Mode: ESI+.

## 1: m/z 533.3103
(85.065,26) C5H9O+;(113.058,58);(133.100,23) C10H13+;(135.115,20) C10H15+;(145.100,34) C11H13+;(157.100,25) C12H13+;(159.116,26) C12H15+;(173.132,20) C13H17+;(251.179,62) C19H23+;(269.190,81) C19H25O+;(270.194,23);(281.226,86) C21H29+;(282.229,25);(287.199,22) C19H27O2+;(295.205,50) C21H27O+;(296.209,21);(299.237,40) C21H31O+;(411.289,47) C27H39O3+;(457.259,51) C27H37O6+ (loss of C3H8O2);(515.301,100) C30H43O7+ (loss of H2O);(516.305,39);(533.312,21) C30H45O8+ (precursor)
Which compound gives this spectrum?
Likely formula C30H44O8 ([M+H]+, ion C30H45O8+). (p = 0.91). RT 243 s.

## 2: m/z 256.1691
(152.062,21) C12H8+•;(165.069,24);(166.076,10);(167.085,100) C13H11+ (loss of C4H11NO);(168.088,11)
Best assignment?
Ion formula C17H22NO+; adduct and structure open. Class: Benzene and substituted derivatives. (p = 1.00). RT 202 s.

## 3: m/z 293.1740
(79.053,15);(81.071,14) C6H9+;(91.054,30) C7H7+;(93.067,14);(95.087,14);(105.068,20);(107.085,21) C8H11+;(109.062,13);(119.085,41) C9H11+;(121.063,17);(123.080,21);(133.101,14) C10H13+;(135.080,100) C9H11O+;(135.117,12) C10H15+;(143.084,12) C11H11+;(145.099,14);(147.079,41) C10H11O+;(147.115,12) C11H15+;(149.096,13) C10H13O+;(153.052,13);(159.116,12) C12H15+;(161.094,33)
Identity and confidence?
Ion formula C17H25O4+; adduct and structure open. (p = 1.00). RT 216 s.

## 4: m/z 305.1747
(91.054,31) C7H7+;(93.070,45) C7H9+;(95.084,62);(107.085,59) C8H11+;(109.063,32);(119.084,100) C9H11+;(121.063,31);(121.101,32) C9H13+;(123.081,65);(131.084,46) C10H11+;(133.099,48);(135.080,40) C9H11O+;(143.083,28);(145.099,50);(147.081,57) C10H11O+;(147.114,41);(157.100,48);(159.116,32) C12H15+;(161.095,47) C11H13O+;(171.117,36) C13H15+;(173.095,38) C12H13O+;(175.110,32)
Which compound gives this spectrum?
Ion formula C18H25O4+; adduct and structure open. (p = 0.98). RT 223 s.

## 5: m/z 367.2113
(81.069,25) C6H9+;(93.070,34) C7H9+;(95.085,24) C7H11+;(105.069,43) C8H9+;(107.084,35) C8H11+;(109.065,25) C7H9O+;(119.085,34) C9H11+;(121.064,24) C8H9O+;(121.101,45) C9H13+;(123.080,59);(131.084,25);(133.100,89) C10H13+;(135.079,29) C9H11O+;(143.085,26) C11H11+;(145.100,27) C11H13+;(147.080,20) C10H11O+;(149.095,41) C10H13O+;(159.116,24) C12H15+;(161.095,100) C11H13O+;(161.133,24) C12H17+;(175.111,39) C12H15O+;(271.168,22) C18H23O2+ (loss of C2H8O4)
What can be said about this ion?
Ion formula C20H31O6+; adduct and structure open. (p = 1.00). RT 247 s.

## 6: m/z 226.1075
(80.049,42) C5H6N+;(93.068,9);(94.064,26) C6H8N+;(101.059,19) C5H9O2+;(106.065,40) C7H8N+;(108.044,69) C6H6NO+;(118.065,9) C8H8N+;(119.069,10) C5H11O3+;(120.079,65) C8H10N+;(122.059,26) C7H8NO+;(122.096,14) C8H12N+;(123.080,7);(132.080,16) C9H10N+ (loss of C2H6O4);(134.096,25) C9H12N+ (loss of C2H4O4);(146.097,10) C10H12N+ (loss of CH4O4);(148.076,16) C9H10NO+ (loss of C2H6O3);(149.093,7);(150.091,100) C9H12NO+ (loss of C2H4O3);(151.094,8);(162.090,30);(180.101,85) C10H14NO2+ (loss of CH2O2);(208.095,9) C11H14NO3+ (loss of H2O)
What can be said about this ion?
Likely formula C11H15NO4 ([M+H]+, ion C11H16NO4+). (p = 0.99). RT 158 s.

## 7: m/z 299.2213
(81.070,20) C6H9+;(85.064,14) C5H9O+;(93.070,23) C7H9+;(95.085,51) C7H11+;(97.064,34) C6H9O+;(99.080,13) C6H11O+;(105.069,21) C8H9+;(107.085,68) C8H11+;(109.064,19) C7H9O+;(109.100,34) C8H13+;(111.080,100) C7H11O+;(119.086,39) C9H11+;(121.099,41);(123.081,21);(123.116,27) C9H15+;(133.100,22) C10H13+;(135.116,17) C10H15+;(139.112,18) C9H15O+;(147.115,18);(159.116,17) C12H15+;(161.133,14) C12H17+;(281.213,17)
What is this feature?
Ion formula C17H31O4+; adduct and structure open. (p = 0.98). RT 221 s.

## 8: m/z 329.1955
(79.052,12);(81.069,19) C6H9+;(91.053,29) C7H7+;(93.070,31) C7H9+;(95.085,13) C7H11+;(105.068,11);(107.086,45) C8H11+;(109.064,33) C7H9O+;(111.080,13) C7H11O+;(119.085,44) C9H11+;(121.062,32);(121.100,29);(123.079,36);(133.098,18);(135.080,100) C9H11O+;(145.099,16);(147.081,48) C10H11O+;(147.116,17) C11H15+;(149.094,19);(159.116,17) C12H15+;(161.096,41) C11H13O+;(239.141,16) C17H19O+ (loss of H10O5)
What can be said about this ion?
Likely formula C17H28O6 ([M+H]+, ion C17H29O6+). (p = 0.74). RT 218 s.

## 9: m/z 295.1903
(79.054,24) C6H7+;(81.069,49) C6H9+;(91.053,25) C7H7+;(93.070,67) C7H9+;(95.085,52) C7H11+;(105.069,60) C8H9+;(107.085,87) C8H11+;(109.063,33) C7H9O+;(109.101,51) C8H13+;(119.085,45) C9H11+;(121.064,36) C8H9O+;(121.100,56) C9H13+;(123.079,43);(131.085,32) C10H11+;(133.101,46) C10H13+;(135.080,100) C9H11O+;(137.095,37) C9H13O+;(147.079,28) C10H11O+;(147.116,51) C11H15+;(149.095,57) C10H13O+;(157.100,25) C12H13+;(161.095,49) C11H13O+
What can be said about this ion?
Likely formula C17H26O4 ([M+H]+, ion C17H27O4+). (p = 0.84). RT 241 s.

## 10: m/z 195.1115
(80.048,4);(107.060,8) C6H7N2+ (loss of C4H8O2);(121.074,12);(122.083,22) C7H10N2+•;(123.091,35);(134.083,5);(135.091,10) C8H11N2+ (loss of C2H4O2);(136.099,6);(149.107,100) C9H13N2+ (loss of CH2O2);(150.110,12);(195.113,4) C10H15N2O2+ (precursor)
Best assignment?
Likely formula C10H14N2O2 ([M+H]+, ion C10H15N2O2+). (p = 0.96). RT 155 s.
Ranked candidates for C10H14N2O2 [M+H]+: 4-(5,6-dimethylpyrazin-2-yl)butanoic acid, Cc1ncc(CCCC(=O)O)nc1C 0.10; Cc1cnc(C)c(CCCC(=O)O)n1 (in silico) 0.07; Cc1cnc(CCCC(=O)O)c(C)n1 (in silico) 0.04; something else 0.79

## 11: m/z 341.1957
(91.053,27) C7H7+;(93.069,49) C7H9+;(95.085,46) C7H11+;(105.069,28) C8H9+;(107.084,43) C8H11+;(109.065,24) C7H9O+;(111.080,53) C7H11O+;(119.085,100) C9H11+;(121.100,41);(123.080,90);(133.100,46) C10H13+;(135.079,41) C9H11O+;(137.095,26) C9H13O+;(145.100,28) C11H13+;(147.080,52) C10H11O+;(147.115,27) C11H15+;(149.095,29) C10H13O+;(159.118,26) C12H15+;(161.095,56) C11H13O+;(165.090,43) C10H13O2+;(173.096,26) C12H13O+;(175.111,36) C12H15O+
What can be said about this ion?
Best ion formula, uncertain: C18H29O6+. (p = 0.61). RT 223 s.

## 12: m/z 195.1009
(77.037,12);(79.054,24) C6H7+;(81.070,10) C6H9+;(91.054,88) C7H7+;(93.070,25) C7H9+;(95.048,11);(103.055,16);(105.044,20);(105.070,64) C8H9+ (loss of C3H6O3);(106.076,13);(107.083,14);(113.058,19);(115.053,16) C9H7+ (loss of C2H8O3);(116.061,41) C9H8+•;(119.084,18);(121.064,100) C8H9O+ (loss of C3H6O2);(121.100,39) C9H13+ (loss of C2H2O3);(129.070,12) C10H9+ (loss of CH6O3);(131.084,38);(133.072,12);(134.072,10) C9H10O+•;(149.095,73) C10H13O+ (loss of CH2O2)
What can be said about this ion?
Likely formula C11H14O3 ([M+H]+, ion C11H15O3+). (p = 0.72). RT 198 s.

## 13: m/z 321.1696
(121.064,12) C8H9O+;(139.074,3);(159.043,34) C10H7O2+;(159.080,5) C11H11O+;(160.045,4);(161.095,8) C11H13O+;(177.054,25) C10H9O3+;(187.111,7) C13H15O+;(195.065,5) C10H11O4+;(207.065,100) C11H11O4+;(208.067,14);(303.157,3)
Identity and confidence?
Likely formula C18H24O5 ([M+H]+, ion C18H25O5+). (p = 0.84). RT 238 s.
Ranked candidates for C18H24O5 [M+H]+: COc1c(C)c2c(c(O)c1CC(C)=C(C)CCCO)C(=O)OC2 0.07; COc1c(C)c2c(c(O)c1CC=C(C)CCC(C)O)C(=O)OC2 (in silico) 0.07; COc1c(C)c2c(c(O)c1CC=C(C)CCCCO)C(=O)OC2 (in silico) 0.06; something else 0.80

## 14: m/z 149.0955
(77.038,13) C6H5+ (loss of C4H8O);(79.053,18);(91.053,100) C7H7+ (loss of C3H6O);(93.068,6);(95.048,10) C6H7O+ (loss of C4H6);(103.053,26) C8H7+ (loss of C2H6O);(104.059,6);(105.044,33);(105.070,36) C8H9+ (loss of C2H4O);(106.074,7);(107.082,6);(115.053,100) C9H7+ (loss of CH6O);(116.061,70) C9H8+•;(117.064,9);(119.085,9) C9H11+ (loss of CH2O);(121.066,5) C8H9O+ (loss of C2H4);(128.062,21);(129.068,14);(131.084,10);(133.064,21) C9H9O+ (loss of CH4);(134.072,12) C9H10O+•;(149.095,10) C10H13O+ (precursor)
Which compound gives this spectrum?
Ion formula C10H13O+; adduct and structure open. (p = 1.00) Co-elutes with scan 12, which gives this ion as a fragment: possibly formed in the source. RT 200 s.

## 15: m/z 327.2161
(81.070,50) C6H9+;(93.070,33) C7H9+;(95.085,58) C7H11+;(105.070,27) C8H9+;(107.085,100) C8H11+;(109.064,38) C7H9O+;(109.100,26) C8H13+;(119.085,28) C9H11+;(121.064,26) C8H9O+;(121.100,51) C9H13+;(123.080,64);(123.116,38) C9H15+;(133.100,44) C10H13+;(135.116,57) C10H15+;(145.100,26) C11H13+;(147.116,27) C11H15+;(149.095,26) C10H13O+;(151.111,27) C10H15O+;(161.096,29) C11H13O+;(163.111,47) C11H15O+;(175.111,36) C12H15O+;(217.195,31) C16H25+
What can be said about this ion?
Best ion formula, uncertain: C18H31O5+. (p = 0.59). RT 251 s.

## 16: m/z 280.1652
(80.049,9) C5H6N+;(121.075,100) C7H9N2+;(122.079,9);(123.090,14);(139.086,61) C7H11N2O+;(140.088,6);(149.070,47) C8H9N2O+;(150.073,5);(151.049,4);(163.050,8) C8H7N2O2+;(167.084,8);(234.162,7);(280.166,8) C14H22N3O3+ (precursor)
Annotation?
Likely formula C14H21N3O3 ([M+H]+, ion C14H22N3O3+). Class: Carboxylic acids and derivatives. (p = 0.98). RT 187 s.
Ranked candidates for C14H21N3O3 [M+H]+: Cc1nc(C)c(C(=O)NC(CC(C)C)C(=O)O)nc1C 0.06; CCC(C)C(NC(=O)c1nc(C)c(C)nc1C)C(=O)O 0.04; something else 0.90

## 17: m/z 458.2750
(99.044,5) C5H7O2+;(101.022,9) C4H5O3+;(102.091,4) C5H12NO+;(123.116,15) C9H15+;(129.054,11) C6H9O3+;(173.080,25) C8H13O4+;(190.107,4) C8H16NO4+;(230.138,100) C11H20NO4+;(231.142,12);(256.154,6) C13H22NO4+;(458.276,11) C23H40NO8+ (precursor)
Annotation?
Likely formula C23H39NO8 ([M+H]+, ion C23H40NO8+). Class: Carboxylic acids and derivatives. (p = 0.93). RT 202 s.
Ranked candidates for C23H39NO8 [M+H]+: CCOC(=O)CCC(=O)OCCN1C(C)(C)CC(OC(=O)CCC(=O)OCC)CC1(C)C (in silico) 0.22; something else 0.78

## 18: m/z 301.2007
(81.070,31) C6H9+;(85.064,49) C5H9O+;(93.069,62) C7H9+;(95.085,57) C7H11+;(105.069,52) C8H9+;(107.085,79) C8H11+;(109.064,30) C7H9O+;(109.100,71) C8H13+;(119.085,100) C9H11+;(121.101,92) C9H13+;(123.079,46);(131.085,44) C10H11+;(133.101,74) C10H13+;(135.079,33) C9H11O+;(135.116,65) C10H15+;(145.100,73) C11H13+;(147.116,44) C11H15+;(149.095,79) C10H13O+;(159.116,38) C12H15+;(161.132,58) C12H17+;(189.128,40) C13H17O+;(205.159,48) C14H21O+ (loss of C2H8O4)
What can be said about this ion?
Likely formula C16H28O5 ([M+H]+, ion C16H29O5+). (p = 0.80). RT 215 s.

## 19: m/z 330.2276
(81.069,7) C6H9+;(84.080,6) C5H10N+;(101.022,9) C4H5O3+;(102.091,100) C5H12NO+;(103.094,6);(123.116,35) C9H15+;(128.106,8) C7H14NO+;(129.053,10) C6H9O3+;(184.168,4) C11H22NO+;(330.227,20) C17H32NO5+ (precursor)
Best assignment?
Likely formula C17H31NO5 ([M+H]+, ion C17H32NO5+). (p = 0.90). RT 161 s.
Ranked candidates for C17H31NO5 [M+H]+: CCOC(=O)CCC(=O)OC1CC(C)(C)N(CCO)C(C)(C)C1 (in silico) 0.20; CCOC(=O)CCC(=O)OC(C)N1C(C)(C)CC(O)CC1(C)C 0.03; something else 0.77

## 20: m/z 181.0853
(77.038,16) C6H5+;(79.054,19) C6H7+;(83.012,49) C4H3O2+ (loss of C6H10O);(91.053,83) C7H7+ (loss of C3H6O3);(92.057,9);(93.069,8) C7H9+ (loss of C3H4O3);(95.048,11) C6H7O+ (loss of C4H6O2);(103.054,18) C8H7+ (loss of C2H6O3);(104.061,26) C8H8+•;(105.044,25);(105.069,18) C8H9+ (loss of C2H4O3);(107.085,39) C8H11+ (loss of C2H2O3);(115.053,21) C9H7+ (loss of CH6O3);(117.069,8) C9H9+ (loss of CH2O2 + H2O);(119.059,8);(125.096,7) C8H13O+ (loss of C2O2);(135.079,20) C9H11O+ (loss of CH2O2);(138.067,9) C8H10O2+•;(153.090,8) C9H13O2+ (loss of CO);(163.075,82) C10H11O2+ (loss of H2O);(164.078,7);(181.086,100) C10H13O3+ (precursor)
Which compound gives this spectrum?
Likely formula C10H12O3 ([M+H]+, ion C10H13O3+). (p = 0.94). RT 198 s.
Ranked candidates for C10H12O3 [M+H]+: desmethylnectriapyrone, CC=C(C)c1cc(O)c(C)c(=O)o1 0.21; 6-ethyl-2,4-dihydroxy-3-methylbenzaldehyde, CCc1cc(O)c(C)c(O)c1C=O 0.05; something else 0.74

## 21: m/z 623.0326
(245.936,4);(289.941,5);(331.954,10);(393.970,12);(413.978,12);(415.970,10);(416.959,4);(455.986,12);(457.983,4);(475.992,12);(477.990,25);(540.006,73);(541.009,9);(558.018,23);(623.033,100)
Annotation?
No confident match or formula. RT 153 s.

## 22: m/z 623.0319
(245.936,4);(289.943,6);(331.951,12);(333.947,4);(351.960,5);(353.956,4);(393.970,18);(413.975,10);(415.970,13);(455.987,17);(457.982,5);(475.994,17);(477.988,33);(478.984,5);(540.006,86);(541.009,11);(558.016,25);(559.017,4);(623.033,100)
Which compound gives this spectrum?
Unknown. RT 76 s.

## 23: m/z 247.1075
(98.059,9);(115.053,8) C9H7+;(117.057,4);(118.064,27) C8H8N+;(120.080,30);(130.064,38) C9H8N+;(132.079,44) C9H10N+;(133.084,4);(142.065,19) C10H8N+;(143.071,6);(144.080,21) C10H10N+;(146.059,66) C9H8NO+;(147.062,7);(154.074,29);(158.081,4) C7H12NO3+ (loss of C6H3N);(159.091,100) C10H11N2+ (loss of C3H4O3);(160.075,7) C10H10NO+ (loss of C3H5NO2);(160.094,9);(170.059,28) C11H8NO+ (loss of C2H7NO2);(188.071,54) C11H10NO2+ (loss of C2H5NO);(189.073,5);(201.101,5) C12H13N2O+ (loss of CH2O2)
What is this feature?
[M+H]+ of C13H14N2O3. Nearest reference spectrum N-Acetyltryptophan, c1cccc2[nH]cc(CC(NC(C)=O)C(=O)O)c12; the fit is partial, so an isomer is as likely. RT 172 s.

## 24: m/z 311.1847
(79.054,16) C6H7+;(81.070,12) C6H9+;(91.054,23) C7H7+;(93.069,25) C7H9+;(95.085,20) C7H11+;(105.069,21) C8H9+;(107.085,32) C8H11+;(109.064,17) C7H9O+;(117.069,12) C9H9+;(119.085,46) C9H11+;(121.064,19) C8H9O+;(121.100,14) C9H13+;(123.079,26);(133.100,22);(135.080,100) C9H11O+;(145.100,15) C11H13+;(147.079,54) C10H11O+;(147.116,18) C11H15+;(149.095,13) C10H13O+;(157.101,11) C12H13+;(159.079,13) C11H11O+;(161.096,43) C11H13O+
What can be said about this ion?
Ion formula C17H27O5+; adduct and structure open. (p = 0.99). RT 216 s.

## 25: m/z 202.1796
(84.080,14) C5H10N+ tetrahydropyridinium (piperidine type);(85.064,9) C5H9O+;(97.064,3);(102.091,100) C5H12NO+;(103.095,5);(123.116,8) C9H15+ (loss of C2H9NO2);(202.179,24) C11H24NO2+ (precursor)
Which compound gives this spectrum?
Level 2: 4-Hydroxy-1-(2-hydroxyethyl)-2,2,6,6-tetramethylpiperidine | C11H23NO2 | [M+H]+ | CC1(C)CC(O)CC(C)(C)N1CCO. RT 14 s.

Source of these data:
Source: Stachybotrys chartarum
MS platform: impact HD
Preparation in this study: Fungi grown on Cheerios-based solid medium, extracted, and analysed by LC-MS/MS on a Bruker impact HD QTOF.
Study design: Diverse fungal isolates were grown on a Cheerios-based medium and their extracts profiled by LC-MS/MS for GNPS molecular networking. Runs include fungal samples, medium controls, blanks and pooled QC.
Medium: Cheerios-based medium
Material: fungal culture extract
Data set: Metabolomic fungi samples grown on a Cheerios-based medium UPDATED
